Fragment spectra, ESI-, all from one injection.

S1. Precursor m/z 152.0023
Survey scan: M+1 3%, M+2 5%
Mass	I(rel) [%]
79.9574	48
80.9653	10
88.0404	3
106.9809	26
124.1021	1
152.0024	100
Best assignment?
Likely formula C3H7NO4S ([M-H]-, ion C3H6NO4S-). (p = 1.00). RT 2.7 min. CE 40.
Peak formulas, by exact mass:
m/z 80.9653 HO3S-
m/z 88.0404 C3H6NO2-
m/z 106.9809 C2H3O3S-
m/z 152.0024 precursor
Possible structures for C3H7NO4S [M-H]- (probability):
0.19 2-formamidoethanesulfonic acid, O=CNCCS(=O)(=O)O (in silico)
0.81 none of these

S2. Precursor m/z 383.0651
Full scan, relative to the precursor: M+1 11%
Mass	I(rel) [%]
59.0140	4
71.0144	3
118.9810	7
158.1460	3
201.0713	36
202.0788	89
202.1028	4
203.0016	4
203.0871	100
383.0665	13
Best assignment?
Ion C15H16N2O8P-; neutral C15H17N2O8P, RDBE 9; structure open. RT 3.7 min. CE 40.
Peak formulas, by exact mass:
m/z 59.0140 C2H3O2-
m/z 383.0665 precursor

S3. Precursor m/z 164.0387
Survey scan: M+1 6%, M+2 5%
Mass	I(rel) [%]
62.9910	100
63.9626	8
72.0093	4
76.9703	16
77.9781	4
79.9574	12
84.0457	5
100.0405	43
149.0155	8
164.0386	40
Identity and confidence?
Tentative: Methionine sulfoxide (C5H11NO3S, [M-H]-), C(CC(N)C(=O)O)[S+](C)[O-], or a close isomer. RT 4.4 min. CE 40.
Peak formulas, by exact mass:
m/z 62.9910 CH3OS-
m/z 72.0093 C2H2NO2-
m/z 76.9703 CHO2S-
m/z 100.0405 C4H6NO2-
m/z 164.0386 precursor

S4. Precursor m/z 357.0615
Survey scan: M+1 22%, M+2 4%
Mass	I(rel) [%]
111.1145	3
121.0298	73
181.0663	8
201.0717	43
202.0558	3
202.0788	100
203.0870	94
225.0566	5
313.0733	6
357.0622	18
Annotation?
Ion formula probably C18H13O8-. (p = 0.58). RT 2.6 min. CE 40.
Peak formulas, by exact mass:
m/z 121.0298 C7H5O2-
m/z 181.0663 C13H9O-
m/z 225.0566 C14H9O3-
m/z 357.0622 precursor
Possible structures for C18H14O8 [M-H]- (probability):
0.18 Dibenzoyl-tartaric acid, O=C(OC(C(=O)O)C(OC(=O)c1ccccc1)C(=O)O)c1ccccc1
0.18 4-[2-(4-carboxybenzoyl)oxyethoxycarbonyl]benzoic acid, O=C(O)c1ccc(C(=O)OCCOC(=O)c2ccc(C(=O)O)cc2)cc1
0.03 3-[2-(3-carboxybenzoyl)oxyethoxycarbonyl]benzoic acid, O=C(O)c1cccc(C(=O)OCCOC(=O)c2cccc(C(=O)O)c2)c1
0.61 none of these

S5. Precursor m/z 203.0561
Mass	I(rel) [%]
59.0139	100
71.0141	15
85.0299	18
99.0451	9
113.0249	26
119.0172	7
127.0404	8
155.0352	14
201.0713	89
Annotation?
Ion formula C8H11O6-; adduct and structure open. (p = 0.97). RT 3.7 min. CE 40.
Peak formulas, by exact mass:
m/z 59.0139 C2H3O2-
m/z 71.0141 C3H3O2-
m/z 85.0299 C4H5O2-
m/z 99.0451 C5H7O2-
m/z 113.0249 C5H5O3-
m/z 127.0404 C6H7O3-
m/z 155.0352 C7H7O4-

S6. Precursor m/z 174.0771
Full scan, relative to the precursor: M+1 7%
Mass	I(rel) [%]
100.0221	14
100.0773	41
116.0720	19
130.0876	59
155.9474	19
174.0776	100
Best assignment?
Ion formula C7H12NO4-; adduct and structure open. (p = 1.00). RT 2.7 min. CE 40.
Peak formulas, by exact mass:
m/z 100.0773 C5H10NO-
m/z 116.0720 C5H10NO2-
m/z 130.0876 C6H12NO2-
m/z 174.0776 precursor

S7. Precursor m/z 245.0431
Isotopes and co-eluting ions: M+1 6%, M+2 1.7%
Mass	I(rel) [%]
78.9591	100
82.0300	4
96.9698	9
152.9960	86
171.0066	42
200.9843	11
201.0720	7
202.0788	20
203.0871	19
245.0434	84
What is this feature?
Ion formula C6H14O8P-; adduct and structure open. (p = 0.99). RT 4.5 min. CE 40.
Peak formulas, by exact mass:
m/z 78.9591 O3P-
m/z 96.9698 H2O4P-
m/z 152.9960 C3H6O5P-
m/z 171.0066 C3H8O6P-
m/z 245.0434 precursor

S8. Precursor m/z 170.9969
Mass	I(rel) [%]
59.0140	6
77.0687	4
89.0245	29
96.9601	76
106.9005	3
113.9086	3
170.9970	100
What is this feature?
Ion formula C3H7O6S-; adduct and structure open. (p = 0.95). RT 3.1 min. CE 40.
Peak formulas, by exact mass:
m/z 59.0140 C2H3O2-
m/z 89.0245 C3H5O3-
m/z 96.9601 HO4S-
m/z 170.9970 precursor

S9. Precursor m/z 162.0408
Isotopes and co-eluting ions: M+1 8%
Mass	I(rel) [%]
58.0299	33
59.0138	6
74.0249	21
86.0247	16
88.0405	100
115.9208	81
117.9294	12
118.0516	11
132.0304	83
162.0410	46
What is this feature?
Likely formula C5H9NO5 ([M-H]-, ion C5H8NO5-). Likely class: Carboxylic acids and derivatives. (p = 0.96). RT 3.9 min. CE 40.
Peak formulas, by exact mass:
m/z 58.0299 C2H4NO-
m/z 59.0138 C2H3O2-
m/z 74.0249 C2H4NO2-
m/z 86.0247 C3H4NO2-
m/z 88.0405 C3H6NO2-
m/z 118.0516 C4H8NO3-
m/z 132.0304 C4H6NO4-
m/z 162.0410 precursor
Possible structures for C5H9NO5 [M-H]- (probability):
0.20 2-(2,3-dihydroxypropanoylamino)acetic acid, O=C(O)CNC(=O)C(O)CO (in silico)
0.80 none of these

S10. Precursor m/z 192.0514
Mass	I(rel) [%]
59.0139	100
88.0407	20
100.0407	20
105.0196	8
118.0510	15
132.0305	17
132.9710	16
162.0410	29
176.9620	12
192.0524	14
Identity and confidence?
Ion formula C6H10NO6-; adduct and structure open. Likely class: Carboxylic acids and derivatives. (p = 0.99). RT 4.4 min. CE 40.
Peak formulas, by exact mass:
m/z 59.0139 C2H3O2-
m/z 88.0407 C3H6NO2-
m/z 100.0407 C4H6NO2-
m/z 105.0196 C3H5O4-
m/z 118.0510 C4H8NO3-
m/z 132.0305 C4H6NO4-
m/z 162.0410 C5H8NO5-
m/z 192.0524 precursor

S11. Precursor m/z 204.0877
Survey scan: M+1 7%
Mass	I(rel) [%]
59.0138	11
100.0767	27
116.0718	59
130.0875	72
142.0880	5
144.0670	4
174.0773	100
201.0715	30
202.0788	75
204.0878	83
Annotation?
Likely formula C8H15NO5 ([M-H]-, ion C8H14NO5-). (p = 0.99). RT 2.7 min. CE 40.
Peak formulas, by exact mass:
m/z 59.0138 C2H3O2-
m/z 100.0767 C5H10NO-
m/z 116.0718 C5H10NO2-
m/z 130.0875 C6H12NO2-
m/z 142.0880 C7H12NO2-
m/z 174.0773 C7H12NO4-
m/z 204.0878 precursor
Possible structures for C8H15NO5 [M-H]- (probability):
0.16 CC(C)C(NC(=O)C(O)CO)C(=O)O (in silico)
0.84 none of these

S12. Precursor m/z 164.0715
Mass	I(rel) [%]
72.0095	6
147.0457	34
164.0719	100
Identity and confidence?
[M-H]- of C9H11NO2: Phenylalanine, NC(Cc1ccccc1)C(=O)O, or an isomer much like it. (p = 0.96). RT 3.9 min. CE 10.
Peak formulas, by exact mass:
m/z 72.0095 C2H2NO2-
m/z 147.0457 C9H7O2-
m/z 164.0719 precursor
Possible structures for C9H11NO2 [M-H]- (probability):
0.48 Phenylalanine, NC(Cc1ccccc1)C(=O)O
0.52 none of these

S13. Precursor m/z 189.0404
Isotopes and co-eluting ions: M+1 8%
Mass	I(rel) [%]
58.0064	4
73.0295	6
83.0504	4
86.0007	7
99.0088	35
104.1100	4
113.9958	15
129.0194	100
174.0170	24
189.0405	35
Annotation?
Ion formula C7H9O6-; adduct and structure open. (p = 1.00). RT 3.3 min. CE 40.
Peak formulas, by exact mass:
m/z 73.0295 C3H5O2-
m/z 83.0504 C5H7O-
m/z 99.0088 C4H3O3-
m/z 113.9958 C4H2O4-•
m/z 129.0194 C5H5O4-
m/z 174.0170 C6H6O6-•
m/z 189.0405 precursor

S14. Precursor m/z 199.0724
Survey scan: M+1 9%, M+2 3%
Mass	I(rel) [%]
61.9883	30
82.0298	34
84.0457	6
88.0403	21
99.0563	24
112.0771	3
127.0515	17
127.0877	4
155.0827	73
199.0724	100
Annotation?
Ion formula C8H11N2O4-; adduct and structure open. (p = 1.00). RT 3.2 min. CE 40.
Peak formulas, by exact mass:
m/z 82.0298 C4H4NO-
m/z 84.0457 C4H6NO-
m/z 88.0403 C3H6NO2-
m/z 99.0563 C4H7N2O-
m/z 112.0771 C6H10NO-
m/z 127.0515 C5H7N2O2-
m/z 127.0877 C6H11N2O-
m/z 155.0827 C7H11N2O2-
m/z 199.0724 precursor

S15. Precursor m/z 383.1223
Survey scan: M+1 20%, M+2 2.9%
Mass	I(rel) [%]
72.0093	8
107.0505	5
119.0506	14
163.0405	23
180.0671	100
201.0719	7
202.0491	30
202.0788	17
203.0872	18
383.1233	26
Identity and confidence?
[2M+Na-2H]- of C9H11NO3. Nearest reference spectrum Tyrosine, NC(Cc1ccc(O)cc1)C(=O)O; the fit is partial, so an isomer is as likely. RT 3.3 min. CE 40.
Peak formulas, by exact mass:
m/z 72.0093 C2H2NO2-
m/z 119.0506 C8H7O-
m/z 163.0405 C9H7O3-
m/z 180.0671 C9H10NO3-
m/z 202.0491 C9H9NNaO3-
m/z 383.1233 precursor

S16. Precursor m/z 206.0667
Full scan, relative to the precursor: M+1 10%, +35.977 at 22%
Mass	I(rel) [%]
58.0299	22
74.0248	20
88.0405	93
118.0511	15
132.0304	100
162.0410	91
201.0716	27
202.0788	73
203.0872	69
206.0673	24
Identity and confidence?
Ion formula C7H12NO6-; adduct and structure open. Likely class: Carboxylic acids and derivatives. (p = 1.00). RT 3.9 min. CE 40.
Peak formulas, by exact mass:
m/z 58.0299 C2H4NO-
m/z 74.0248 C2H4NO2-
m/z 88.0405 C3H6NO2-
m/z 118.0511 C4H8NO3-
m/z 132.0304 C4H6NO4-
m/z 162.0410 C5H8NO5-
m/z 206.0673 precursor

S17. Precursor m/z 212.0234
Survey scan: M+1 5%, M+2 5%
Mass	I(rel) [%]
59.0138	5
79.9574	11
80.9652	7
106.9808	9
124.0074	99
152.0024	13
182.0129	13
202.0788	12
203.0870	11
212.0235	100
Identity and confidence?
Ion formula C5H10NO6S-; adduct and structure open. (p = 1.00). RT 3.8 min. CE 40.
Peak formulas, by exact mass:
m/z 59.0138 C2H3O2-
m/z 80.9652 HO3S-
m/z 106.9808 C2H3O3S-
m/z 124.0074 C2H6NO3S-
m/z 152.0024 C3H6NO4S-
m/z 182.0129 C4H8NO5S-
m/z 212.0235 precursor

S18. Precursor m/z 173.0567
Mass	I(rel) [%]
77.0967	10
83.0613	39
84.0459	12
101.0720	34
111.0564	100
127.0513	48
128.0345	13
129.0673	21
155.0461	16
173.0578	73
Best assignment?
Ion formula C6H9N2O4-; adduct and structure open. (p = 1.00). RT 3.9 min. CE 40.
Peak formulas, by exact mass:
m/z 83.0613 C4H7N2-
m/z 84.0459 C4H6NO-
m/z 101.0720 C4H9N2O-
m/z 111.0564 C5H7N2O-
m/z 127.0513 C5H7N2O2-
m/z 128.0345 C5H6NO3-
m/z 129.0673 C5H9N2O2-
m/z 155.0461 C6H7N2O3-
m/z 173.0578 precursor

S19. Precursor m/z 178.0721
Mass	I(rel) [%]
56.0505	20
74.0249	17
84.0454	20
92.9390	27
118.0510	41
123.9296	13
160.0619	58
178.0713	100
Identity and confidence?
Ion formula C6H12NO5-; adduct and structure open. (p = 0.95). RT 4.5 min. CE 30.
Peak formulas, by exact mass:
m/z 56.0505 C3H6N-
m/z 74.0249 C2H4NO2-
m/z 84.0454 C4H6NO-
m/z 118.0510 C4H8NO3-
m/z 160.0619 C6H10NO4-
m/z 178.0713 precursor

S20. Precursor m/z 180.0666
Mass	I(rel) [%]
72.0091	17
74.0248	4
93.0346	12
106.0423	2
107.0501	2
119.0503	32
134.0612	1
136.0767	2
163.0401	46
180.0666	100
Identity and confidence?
[M-H]- of Tyrosine (C9H11NO3); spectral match. NC(Cc1ccc(O)cc1)C(=O)O. RT 3.3 min. CE 30.
Peak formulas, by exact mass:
m/z 72.0091 C2H2NO2-
m/z 74.0248 C2H4NO2- glycinate
m/z 93.0346 C6H5O-
m/z 107.0501 C7H7O-
m/z 119.0503 C8H7O-
m/z 134.0612 C8H8NO-
m/z 136.0767 C8H10NO-
m/z 163.0401 C9H7O3-
m/z 180.0666 precursor

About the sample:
Instrument: Thermo Orbitrap Exploris 120
This injection: run type: pooled QC; chromatography: HILIC; Atlantis Premier BEH Z-HILIC Column (2.1 × 100 mm, 1.7 μm); material: Colon
Study: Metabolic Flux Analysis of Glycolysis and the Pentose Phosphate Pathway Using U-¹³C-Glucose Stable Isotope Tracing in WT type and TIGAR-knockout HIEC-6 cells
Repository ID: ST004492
